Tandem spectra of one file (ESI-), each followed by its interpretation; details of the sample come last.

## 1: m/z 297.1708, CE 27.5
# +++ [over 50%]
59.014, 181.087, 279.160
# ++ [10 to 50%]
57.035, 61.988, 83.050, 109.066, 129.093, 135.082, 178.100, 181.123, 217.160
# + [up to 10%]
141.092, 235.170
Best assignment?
Composition C16H25O5-; not identified further.
Peak formulas, by exact mass: m/z 279.160 C16H23O4-; m/z 235.170 C15H23O2-; m/z 217.160 C15H21O-; m/z 181.123 C11H17O2-; m/z 181.087 C10H13O3-; m/z 178.100 C11H14O2-•; m/z 141.092 C8H13O2-; m/z 135.082 C9H11O-; m/z 129.093 C7H13O2-; m/z 109.066 C7H9O-; m/z 83.050 C5H7O-; m/z 59.014 C2H3O2-; m/z 57.035 C3H5O-

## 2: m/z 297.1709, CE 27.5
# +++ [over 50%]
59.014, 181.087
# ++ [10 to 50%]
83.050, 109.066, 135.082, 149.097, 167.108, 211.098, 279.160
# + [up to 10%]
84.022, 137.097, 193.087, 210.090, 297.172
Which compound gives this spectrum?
Likely formula C16H26O5 ([M-H]-, ion C16H25O5-).
Peak formulas, by exact mass: m/z 297.172 C16H25O5- (precursor); m/z 279.160 C16H23O4-; m/z 211.098 C11H15O4-; m/z 193.087 C11H13O3-; m/z 181.087 C10H13O3-; m/z 167.108 C10H15O2-; m/z 149.097 C10H13O-; m/z 137.097 C9H13O-; m/z 135.082 C9H11O-; m/z 109.066 C7H9O-; m/z 83.050 C5H7O-; m/z 59.014 C2H3O2-

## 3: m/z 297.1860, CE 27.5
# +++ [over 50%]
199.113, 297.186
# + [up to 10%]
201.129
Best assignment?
Likely formula C20H26O2 ([M-H]-, ion C20H25O2-). Likely class: Prenol lipids.
Peak formulas, by exact mass: m/z 297.186 C20H25O2- (precursor); m/z 201.129 C14H17O-; m/z 199.113 C14H15O-

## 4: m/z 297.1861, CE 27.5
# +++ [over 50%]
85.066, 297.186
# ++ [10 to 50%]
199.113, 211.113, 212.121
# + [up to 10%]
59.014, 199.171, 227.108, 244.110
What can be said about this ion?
Likely formula C20H26O2 ([M-H]-, ion C20H25O2-). Likely class: Naphthalenes.
Peak formulas, by exact mass: m/z 297.186 C20H25O2- (precursor); m/z 212.121 C15H16O-•; m/z 211.113 C15H15O-; m/z 199.113 C14H15O-; m/z 85.066 C5H9O-; m/z 59.014 C2H3O2-
Possible structures for C20H26O2 [M-H]- (probability): Cc1ccc2cc(C(C)C)c(O)cc2c1CCC(=O)C(C)C, p=47%; something else, p=53%

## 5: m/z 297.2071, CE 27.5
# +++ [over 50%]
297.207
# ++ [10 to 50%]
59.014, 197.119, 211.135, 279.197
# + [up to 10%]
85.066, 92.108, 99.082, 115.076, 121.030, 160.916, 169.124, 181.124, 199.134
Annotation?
Composition C17H29O4-; not identified further.
Peak formulas, by exact mass: m/z 297.207 C17H29O4- (precursor); m/z 279.197 C17H27O3-; m/z 211.135 C12H19O3-; m/z 199.134 C11H19O3-; m/z 197.119 C11H17O3-; m/z 181.124 C11H17O2-; m/z 169.124 C10H17O2-; m/z 121.030 C7H5O2-; m/z 115.076 C6H11O2-; m/z 99.082 C6H11O-; m/z 85.066 C5H9O-; m/z 59.014 C2H3O2-

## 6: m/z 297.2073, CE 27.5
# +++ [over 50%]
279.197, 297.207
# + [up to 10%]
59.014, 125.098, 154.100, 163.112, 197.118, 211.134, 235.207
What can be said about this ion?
Composition C17H29O4-; not identified further. Likely class: Fatty Acyls.
Peak formulas, by exact mass: m/z 297.207 C17H29O4- (precursor); m/z 279.197 C17H27O3-; m/z 235.207 C16H27O-; m/z 211.134 C12H19O3-; m/z 163.112 C11H15O-; m/z 125.098 C8H13O-; m/z 59.014 C2H3O2-

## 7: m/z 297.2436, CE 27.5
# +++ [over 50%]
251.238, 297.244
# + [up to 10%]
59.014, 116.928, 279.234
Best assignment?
Composition C18H33O3-; not identified further. Likely class: Fatty Acyls.
Peak formulas, by exact mass: m/z 297.244 C18H33O3- (precursor); m/z 251.238 C17H31O-; m/z 59.014 C2H3O2-

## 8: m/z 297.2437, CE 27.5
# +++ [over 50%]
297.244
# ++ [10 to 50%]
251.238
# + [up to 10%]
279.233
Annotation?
Composition C18H33O3-; not identified further. Likely class: Fatty Acyls.
Peak formulas, by exact mass: m/z 297.244 C18H33O3- (precursor); m/z 251.238 C17H31O-

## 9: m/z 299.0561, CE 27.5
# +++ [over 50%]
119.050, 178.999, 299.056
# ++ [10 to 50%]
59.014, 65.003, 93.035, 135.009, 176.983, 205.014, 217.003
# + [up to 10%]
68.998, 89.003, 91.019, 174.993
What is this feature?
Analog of naringenin (O=C1CC(c2ccc(O)cc2)Oc2cc(O)cc(O)c21); mass difference +27.9949, +CO. Likely C16H12O6, observed as [M-H]-. The link is tentative.
Peak formulas, by exact mass: m/z 299.056 C16H11O6- (precursor); m/z 119.050 C8H7O-; m/z 93.035 C6H5O-; m/z 65.003 C4HO-; m/z 59.014 C2H3O2-

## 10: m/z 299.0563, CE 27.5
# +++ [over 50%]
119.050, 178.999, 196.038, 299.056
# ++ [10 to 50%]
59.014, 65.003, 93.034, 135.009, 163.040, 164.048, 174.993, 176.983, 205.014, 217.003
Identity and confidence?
Composition C16H11O6-; not identified further. Likely class: Flavonoids.
Peak formulas, by exact mass: m/z 299.056 C16H11O6- (precursor); m/z 163.040 C9H7O3-; m/z 119.050 C8H7O-; m/z 93.034 C6H5O-; m/z 65.003 C4HO-; m/z 59.014 C2H3O2-

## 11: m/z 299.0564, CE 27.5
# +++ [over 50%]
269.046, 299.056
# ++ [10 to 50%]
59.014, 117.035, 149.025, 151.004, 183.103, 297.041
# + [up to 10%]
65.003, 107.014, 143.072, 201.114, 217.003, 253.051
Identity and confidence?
Composition C16H11O6-; not identified further.
Peak formulas, by exact mass: m/z 299.056 C16H11O6- (precursor); m/z 269.046 C15H9O5-; m/z 253.051 C15H9O4-; m/z 149.025 C8H5O3-; m/z 117.035 C8H5O-; m/z 65.003 C4HO-; m/z 59.014 C2H3O2-

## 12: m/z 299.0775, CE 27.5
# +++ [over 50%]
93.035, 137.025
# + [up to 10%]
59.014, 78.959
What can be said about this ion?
Likely formula C13H16O8 ([M-H]-, ion C13H15O8-). Likely class: Organooxygen compounds.
Peak formulas, by exact mass: m/z 137.025 C7H5O3-; m/z 93.035 C6H5O-
Possible structures for C13H16O8 [M-H]- (probability): Benzoic acid + 1O, O-Hex, O=C(O)c1ccc(OC2OC(CO)C(O)C(O)C2O)cc1, p=15%; something else, p=85%

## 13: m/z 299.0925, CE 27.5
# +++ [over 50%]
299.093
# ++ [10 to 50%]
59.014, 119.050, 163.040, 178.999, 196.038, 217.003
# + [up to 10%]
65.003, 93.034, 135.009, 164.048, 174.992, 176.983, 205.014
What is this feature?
Likely formula C17H16O5 ([M-H]-, ion C17H15O5-).
Peak formulas, by exact mass: m/z 299.093 C17H15O5- (precursor); m/z 196.038 C9H8O5-•; m/z 164.048 C9H8O3-•; m/z 163.040 C9H7O3-; m/z 119.050 C8H7O-; m/z 93.034 C6H5O-; m/z 65.003 C4HO-; m/z 59.014 C2H3O2-
Possible structures for C17H16O5 [M-H]- (probability): Farrerol, Cc1c(O)c(C)c2c(c1O)C(=O)CC(c1ccc(O)cc1)O2, p=12%; something else, p=88%

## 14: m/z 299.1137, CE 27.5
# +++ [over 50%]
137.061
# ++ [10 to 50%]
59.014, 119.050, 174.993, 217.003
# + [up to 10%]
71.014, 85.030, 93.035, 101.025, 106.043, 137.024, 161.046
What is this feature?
Level 3: C14H20O7 | [M-H]- | 2-[4-(2-hydroxyethyl)phenoxy]-6-(hydroxymethyl)oxane-3,4,5-triol or isomer | OCCc1ccc(OC2OC(CO)C(O)C(O)C2O)cc1. Belongs to Organooxygen compounds.
Peak formulas, by exact mass: m/z 137.061 C8H9O2-; m/z 137.024 C7H5O3-; m/z 119.050 C8H7O-; m/z 101.025 C4H5O3-; m/z 93.035 C6H5O-; m/z 85.030 C4H5O2-; m/z 71.014 C3H3O2-; m/z 59.014 C2H3O2-

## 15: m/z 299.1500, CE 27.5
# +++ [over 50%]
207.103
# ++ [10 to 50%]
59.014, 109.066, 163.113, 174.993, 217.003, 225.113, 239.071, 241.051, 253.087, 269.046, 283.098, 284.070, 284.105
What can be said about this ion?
Composition C15H23O6-; not identified further.
Peak formulas, by exact mass: m/z 225.113 C12H17O4-; m/z 207.103 C12H15O3-; m/z 163.113 C11H15O-; m/z 109.066 C7H9O-; m/z 59.014 C2H3O2-

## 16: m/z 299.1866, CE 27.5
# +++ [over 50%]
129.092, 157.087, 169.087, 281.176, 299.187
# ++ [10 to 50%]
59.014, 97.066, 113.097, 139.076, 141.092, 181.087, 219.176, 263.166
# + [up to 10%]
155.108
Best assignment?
Likely formula C16H28O5 ([M-H]-, ion C16H27O5-). Likely class: Fatty Acyls.
Peak formulas, by exact mass: m/z 299.187 C16H27O5- (precursor); m/z 281.176 C16H25O4-; m/z 263.166 C16H23O3-; m/z 219.176 C15H23O-; m/z 181.087 C10H13O3-; m/z 169.087 C9H13O3-; m/z 157.087 C8H13O3-; m/z 155.108 C9H15O2-; m/z 141.092 C8H13O2-; m/z 139.076 C8H11O2-; m/z 129.092 C7H13O2-; m/z 113.097 C7H13O-; m/z 97.066 C6H9O-; m/z 59.014 C2H3O2-

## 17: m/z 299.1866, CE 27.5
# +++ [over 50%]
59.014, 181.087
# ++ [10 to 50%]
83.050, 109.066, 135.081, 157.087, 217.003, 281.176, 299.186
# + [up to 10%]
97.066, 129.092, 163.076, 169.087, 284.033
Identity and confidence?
Likely formula C16H28O5 ([M-H]-, ion C16H27O5-).
Peak formulas, by exact mass: m/z 299.186 C16H27O5- (precursor); m/z 281.176 C16H25O4-; m/z 181.087 C10H13O3-; m/z 169.087 C9H13O3-; m/z 163.076 C10H11O2-; m/z 157.087 C8H13O3-; m/z 135.081 C9H11O-; m/z 129.092 C7H13O2-; m/z 109.066 C7H9O-; m/z 97.066 C6H9O-; m/z 83.050 C5H7O-; m/z 59.014 C2H3O2-

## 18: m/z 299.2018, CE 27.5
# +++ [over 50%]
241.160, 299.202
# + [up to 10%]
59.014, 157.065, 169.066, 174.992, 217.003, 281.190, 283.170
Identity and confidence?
Likely formula C20H28O2 ([M-H]-, ion C20H27O2-).
Peak formulas, by exact mass: m/z 299.202 C20H27O2- (precursor); m/z 283.170 C19H23O2-; m/z 281.190 C20H25O-; m/z 241.160 C17H21O-; m/z 157.065 C11H9O-; m/z 59.014 C2H3O2-
Possible structures for C20H28O2 [M-H]- (probability): CC(C)(O)c1cc2c(cc1O)C1(C)CCCC(C)(C)C1C=C2 (in silico), p=17%; CC1(C)CCCC2(C)C1=CC(O)c1cc(C(C)(C)O)ccc12 (in silico), p=3%; something else, p=80%

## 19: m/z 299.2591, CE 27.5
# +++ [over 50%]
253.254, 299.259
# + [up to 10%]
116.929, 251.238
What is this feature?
Composition C18H35O3-; not identified further. Likely class: Fatty Acyls.
Peak formulas, by exact mass: m/z 299.259 C18H35O3- (precursor); m/z 253.254 C17H33O-; m/z 251.238 C17H31O-

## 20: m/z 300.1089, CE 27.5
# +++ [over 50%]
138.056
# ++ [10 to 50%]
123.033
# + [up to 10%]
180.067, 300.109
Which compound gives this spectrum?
Likely formula C13H19NO7 ([M-H]-, ion C13H18NO7-).
Peak formulas, by exact mass: m/z 300.109 C13H18NO7- (precursor); m/z 138.056 C7H8NO2-; m/z 123.033 C6H5NO2-•
Possible structures for C13H19NO7 [M-H]- (probability): CCC1=C(C)C(=O)N(C2OC(CO)C(O)C(O)C2O)C1=O, p=33%; something else, p=67%

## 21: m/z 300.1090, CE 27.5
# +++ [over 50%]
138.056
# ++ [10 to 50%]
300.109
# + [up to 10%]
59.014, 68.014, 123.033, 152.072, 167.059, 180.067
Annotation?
Likely formula C13H19NO7 ([M-H]-, ion C13H18NO7-).
Peak formulas, by exact mass: m/z 300.109 C13H18NO7- (precursor); m/z 180.067 C9H10NO3-; m/z 138.056 C7H8NO2-
Possible structures for C13H19NO7 [M-H]- (probability): CCC1=C(C)C(=O)N(C2OC(CO)C(O)C(O)C2O)C1=O, p=33%; something else, p=67%

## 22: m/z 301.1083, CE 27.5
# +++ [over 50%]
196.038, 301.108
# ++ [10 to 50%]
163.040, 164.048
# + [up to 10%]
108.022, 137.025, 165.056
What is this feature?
Likely formula C17H18O5 ([M-H]-, ion C17H17O5-).
Peak formulas, by exact mass: m/z 301.108 C17H17O5- (precursor); m/z 196.038 C9H8O5-•; m/z 164.048 C9H8O3-•; m/z 163.040 C9H7O3-
Possible structures for C17H18O5 [M-H]- (probability): CCOc1ccc(OCC(=O)c2ccc(O)c(C)c2O)cc1, p=22%; COC(=O)c1cc(CCc2cc(OC)ccc2O)ccc1O, p=3%; something else, p=75%

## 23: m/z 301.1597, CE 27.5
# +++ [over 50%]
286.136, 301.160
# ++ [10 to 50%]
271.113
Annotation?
Likely formula C22H22O ([M-H]-, ion C22H21O-).
Peak formulas, by exact mass: m/z 301.160 C22H21O- (precursor); m/z 286.136 C21H18O-•; m/z 271.113 C20H15O-

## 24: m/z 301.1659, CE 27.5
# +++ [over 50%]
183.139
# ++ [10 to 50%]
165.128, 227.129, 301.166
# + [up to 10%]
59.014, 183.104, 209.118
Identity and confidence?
Composition C15H25O6-; not identified further.
Peak formulas, by exact mass: m/z 301.166 C15H25O6- (precursor); m/z 227.129 C12H19O4-; m/z 183.139 C11H19O2-; m/z 165.128 C11H17O-; m/z 59.014 C2H3O2-

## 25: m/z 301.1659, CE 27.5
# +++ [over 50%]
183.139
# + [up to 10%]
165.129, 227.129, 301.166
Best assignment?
Likely formula C15H26O6 ([M-H]-, ion C15H25O6-).
Peak formulas, by exact mass: m/z 301.166 C15H25O6- (precursor); m/z 183.139 C11H19O2-

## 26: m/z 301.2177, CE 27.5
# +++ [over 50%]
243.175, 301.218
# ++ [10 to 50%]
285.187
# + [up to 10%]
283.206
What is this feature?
Likely formula C20H30O2 ([M-H]-, ion C20H29O2-). Likely class: Prenol lipids.
Peak formulas, by exact mass: m/z 301.218 C20H29O2- (precursor); m/z 285.187 C19H25O2-; m/z 283.206 C20H27O-; m/z 243.175 C17H23O-
Possible structures for C20H30O2 [M-H]- (probability): 15-Hydroxyferruginol, CC(C)(O)c1cc2c(cc1O)C1(C)CCCC(C)(C)C1CC2, p=46%; something else, p=54%

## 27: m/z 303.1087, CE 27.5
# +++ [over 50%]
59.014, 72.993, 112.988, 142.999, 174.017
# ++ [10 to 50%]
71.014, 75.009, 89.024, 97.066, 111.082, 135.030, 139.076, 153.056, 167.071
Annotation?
Composition C13H19O8-; not identified further.
Peak formulas, by exact mass: m/z 174.017 C6H6O6-•; m/z 167.071 C9H11O3-; m/z 153.056 C8H9O3-; m/z 142.999 C5H3O5-; m/z 139.076 C8H11O2-; m/z 135.030 C4H7O5-; m/z 112.988 C4HO4-; m/z 111.082 C7H11O-; m/z 97.066 C6H9O-; m/z 89.024 C3H5O3-; m/z 75.009 C2H3O3-; m/z 72.993 C2HO3-; m/z 71.014 C3H3O2-; m/z 59.014 C2H3O2-

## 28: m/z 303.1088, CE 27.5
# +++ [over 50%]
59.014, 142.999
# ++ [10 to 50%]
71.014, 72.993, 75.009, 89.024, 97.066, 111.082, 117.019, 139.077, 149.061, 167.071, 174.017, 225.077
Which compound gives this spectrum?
Composition C13H19O8-; not identified further.
Peak formulas, by exact mass: m/z 225.077 C11H13O5-; m/z 174.017 C6H6O6-•; m/z 167.071 C9H11O3-; m/z 149.061 C9H9O2-; m/z 142.999 C5H3O5-; m/z 139.077 C8H11O2-; m/z 117.019 C4H5O4-; m/z 111.082 C7H11O-; m/z 97.066 C6H9O-; m/z 89.024 C3H5O3-; m/z 75.009 C2H3O3-; m/z 72.993 C2HO3-; m/z 71.014 C3H3O2-; m/z 59.014 C2H3O2-

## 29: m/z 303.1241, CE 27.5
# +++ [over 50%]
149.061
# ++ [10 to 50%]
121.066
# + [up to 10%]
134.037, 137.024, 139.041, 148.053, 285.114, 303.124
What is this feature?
Likely formula C17H20O5 ([M-H]-, ion C17H19O5-).
Peak formulas, by exact mass: m/z 303.124 C17H19O5- (precursor); m/z 285.114 C17H17O4-; m/z 149.061 C9H9O2-; m/z 121.066 C8H9O-

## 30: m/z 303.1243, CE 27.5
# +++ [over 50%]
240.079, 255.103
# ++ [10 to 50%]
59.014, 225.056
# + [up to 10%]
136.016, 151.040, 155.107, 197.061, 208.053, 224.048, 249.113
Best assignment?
Likely formula C17H20O5 ([M-H]-, ion C17H19O5-).
Peak formulas, by exact mass: m/z 255.103 C16H15O3-; m/z 249.113 C14H17O4-; m/z 240.079 C15H12O3-•; m/z 225.056 C14H9O3-; m/z 197.061 C13H9O2-; m/z 59.014 C2H3O2-

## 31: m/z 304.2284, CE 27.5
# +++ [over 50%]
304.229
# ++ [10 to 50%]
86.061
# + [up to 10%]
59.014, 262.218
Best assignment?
Likely formula C19H31NO2 ([M-H]-, ion C19H30NO2-). Likely class: Benzene and substituted derivatives.
Peak formulas, by exact mass: m/z 304.229 C19H30NO2- (precursor); m/z 86.061 C4H8NO-; m/z 59.014 C2H3O2-
Possible structures for C19H31NO2 [M-H]- (probability): 3-(3,5-ditert-butyl-4-hydroxyphenyl)-N-ethylpropanamide, CCNC(=O)CCc1cc(C(C)(C)C)c(O)c(C(C)(C)C)c1, p=13%; CN(C)C(=O)CCc1cc(C(C)(C)C)c(O)c(C(C)(C)C)c1, p=5%; something else, p=82%

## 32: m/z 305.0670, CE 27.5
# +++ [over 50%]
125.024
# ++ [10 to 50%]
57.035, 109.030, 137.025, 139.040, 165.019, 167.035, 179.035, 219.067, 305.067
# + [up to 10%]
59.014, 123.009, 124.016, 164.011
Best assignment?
C15H14O7, seen as [M-H]-. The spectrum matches Epigallocatechin, Oc1cc(O)c2c(c1)OC(c1cc(O)c(O)c(O)c1)C(O)C2 (MSI level 2). Class: Phenylpropanoids and polyketides > Flavonoids.
Peak formulas, by exact mass: m/z 305.067 C15H13O7- (precursor); m/z 219.067 C12H11O4-; m/z 179.035 C9H7O4- (piece *C1Oc2cc(O)cc(O)c2CC1O); m/z 167.035 C8H7O4-; m/z 165.019 C8H5O4-; m/z 139.040 C7H7O3-; m/z 137.025 C7H5O3-; m/z 125.024 C6H5O3- (piece *c1cc(O)c(O)c(O)c1); m/z 109.030 C6H5O2-; m/z 57.035 C3H5O-

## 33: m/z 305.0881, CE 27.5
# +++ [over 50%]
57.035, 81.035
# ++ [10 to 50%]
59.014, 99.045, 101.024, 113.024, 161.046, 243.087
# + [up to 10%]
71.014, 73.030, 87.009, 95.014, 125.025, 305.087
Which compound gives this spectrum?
Likely formula C12H18O9 ([M-H]-, ion C12H17O9-).
Peak formulas, by exact mass: m/z 305.087 C12H17O9- (precursor); m/z 243.087 C11H15O6-; m/z 161.046 C6H9O5-; m/z 125.025 C6H5O3-; m/z 113.024 C5H5O3-; m/z 101.024 C4H5O3-; m/z 99.045 C5H7O2-; m/z 87.009 C3H3O3-; m/z 81.035 C5H5O-; m/z 71.014 C3H3O2-; m/z 59.014 C2H3O2-; m/z 57.035 C3H5O-
Possible structures for C12H18O9 [M-H]- (probability): CC(O)(CC(=O)O)CC(=O)OC(=O)CC(C)(O)CC(=O)O, p=19%; CC(O)(CC(=O)O)CC(=O)OC(C)(CC(=O)O)CC(=O)O, p=11%; something else, p=70%

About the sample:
Species named by the depositors: Cycas revoluta
Mass spectrometer: Q Exactive
Data set: Reference metabolome of Cycas revoluta, several tissues, redundant spectra removed
